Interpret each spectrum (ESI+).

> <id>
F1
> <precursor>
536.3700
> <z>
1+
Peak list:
395.3504|100.0 = C25H47O3+; 396.3534|31.6; 364.3544|24.7 = C24H46NO+;
155.0110|16.0; 321.3114|7.7; 121.0989|7.3;
216.0641|6.8; 98.9831|5.8 = H4O4P+; 397.3608|5.7;
95.0876|5.3; 184.0701|5.3; 366.3651|5.0;
167.1491|4.3; 224.9518|4.3; 303.3044|4.3 = C22H39+;
107.0863|4.3 = C8H11+; 122.1039|4.2; 255.0225|4.2
//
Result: Ion formula C27H55NO7P+; adduct and structure open. Likely class: Glycerophospholipids. Confidence 1.00. Observed at 469 s.

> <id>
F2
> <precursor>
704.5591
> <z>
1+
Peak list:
184.0736|100.0 = C5H15NO4P+; 313.2731|56.9 = C19H37O3+; 392.2905|19.5 = C20H43NO4P+;
314.2756|15.0; 185.0764|14.2; 264.2661|8.5 = C18H34N+;
265.2708|7.9; 339.2876|6.7 = C21H39O3+; 340.2932|6.5;
294.3134|6.4 = C20H40N+; 393.2907|6.4; 239.2328|6.0;
109.1011|5.9 = C8H13+; 466.3164|5.4; 313.3203|5.3;
282.2748|5.1; 279.2678|5.1 = C19H35O+; 307.2971|4.4 = C21H39O+
//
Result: ether phosphatidylcholine; PC O-31:1; C39H78NO7P; [M+H]+. Observed at 689 s.

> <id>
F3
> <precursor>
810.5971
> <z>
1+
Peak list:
184.0735|100.0 = C5H15NO4P+; 146.9813|17.2; 808.5799|10.2;
810.5997|8.7 = precursor; 749.5037|8.5; 625.5085|7.6;
629.5485|6.0; 626.5135|5.5; 603.5299|5.4;
750.5159|4.9; 265.2526|4.3 = C18H33O+; 125.0000|3.6;
185.0779|3.6; 504.3396|3.5; 627.5287|3.3
//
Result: C46H85NO8P+; most likely C46H84NO8P as [M+H]+. No structure assigned. Likely class: Glycerophospholipids. Confidence 0.94. Observed at 484 s.

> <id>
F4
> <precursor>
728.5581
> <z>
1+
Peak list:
337.2715|100.0 = C21H37O3+; 339.2862|82.5 = C21H39O3+; 338.2728|36.3;
340.2919|31.1; 390.2722|28.6; 392.2898|23.8 = C20H43NO4P+;
184.0727|21.0 = C5H15NO4P+; 504.3330|19.5; 245.2230|18.6;
294.3148|18.6 = C20H40N+; 391.2734|17.6; 287.2674|16.5;
683.4935|16.5 = C39H72O7P+ (loss of C2H7N); 466.3305|16.3 = C23H49NO6P+; 588.5400|16.3;
155.0113|16.0; 109.1015|13.5 = C8H13+; 247.2403|13.0 = C18H31+
//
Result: Ion formula C41H79NO7P+; adduct and structure open. Likely class: Glycerophospholipids. Confidence 0.97. Observed at 481 s.

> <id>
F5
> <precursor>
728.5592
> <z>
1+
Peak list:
184.0726|100.0 = C5H15NO4P+; 339.2888|72.8 = C21H39O3+; 542.4922|58.9 = C36H64NO2+;
337.2758|50.1 = C21H37O3+; 543.4942|47.3; 667.4879|43.2;
589.5563|41.4 = C39H73O3+; 146.9850|40.4 = C4H4O4P+; 725.5578|29.9;
666.4877|28.7 = C38H69NO6P+ (loss of C3H10O); 338.2773|25.5; 392.2918|23.9;
340.2976|23.2 = C24H38N+; 668.4932|22.5; 109.1027|21.8 = C8H13+;
728.5690|20.7; 587.5335|20.2; 264.2633|19.1
//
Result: Ion formula C41H79NO7P+; adduct and structure open. Likely class: Glycerophospholipids. Confidence 1.00. Observed at 652 s.

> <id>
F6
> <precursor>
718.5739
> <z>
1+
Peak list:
184.0730|100.0 = C5H15NO4P+; 339.2867|7.0 = C21H39O3+; 185.0758|5.7;
577.5085|5.2; 507.3638|5.0; 506.3663|3.8;
124.9968|3.6; 184.1171|3.4; 504.3460|3.3;
478.3233|3.1
//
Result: Level 3: PC O-32:1 | C40H80NO7P | [M+H]+. Observed at 551 s.

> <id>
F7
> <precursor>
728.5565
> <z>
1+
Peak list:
337.2709|100.0 = C21H37O3+; 339.2890|82.8 = C21H39O3+; 340.2959|33.3;
390.2730|25.5 = C20H41NO4P+; 184.0730|25.4 = C5H15NO4P+; 587.5342|25.3;
307.2976|21.5 = C21H39O+; 338.2747|19.6; 308.2959|16.4 = C20H38NO+;
185.0760|15.6; 121.0983|14.5; 149.1317|13.2 = C11H17+;
591.5311|12.7; 337.2019|10.7; 448.3082|10.2;
478.3211|10.0; 247.2478|9.8; 137.1290|9.5
//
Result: Ion formula C41H79NO7P+; adduct and structure open. Likely class: Glycerophospholipids. Confidence 0.93. Observed at 513 s.

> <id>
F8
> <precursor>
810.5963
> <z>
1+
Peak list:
184.0736|100.0 = C5H15NO4P+; 146.9803|17.0; 625.5116|15.9 = C34H74O7P+;
808.5845|15.0; 749.5073|7.6; 185.0796|7.2;
810.6029|6.8 = precursor; 626.5133|6.2; 627.5266|5.6;
629.5413|5.0; 750.5051|5.0; 124.9998|4.9 = C2H6O4P+;
628.5251|3.4; 467.2502|3.3; 604.5381|3.1
//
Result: C46H85NO8P+; most likely C46H84NO8P as [M+H]+. No structure assigned. Likely class: Glycerophospholipids. Confidence 0.91. Observed at 488 s.

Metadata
Species: Homo sapiens
MS platform: maXis
Sample: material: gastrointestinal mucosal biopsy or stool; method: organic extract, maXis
Project: Human dataset
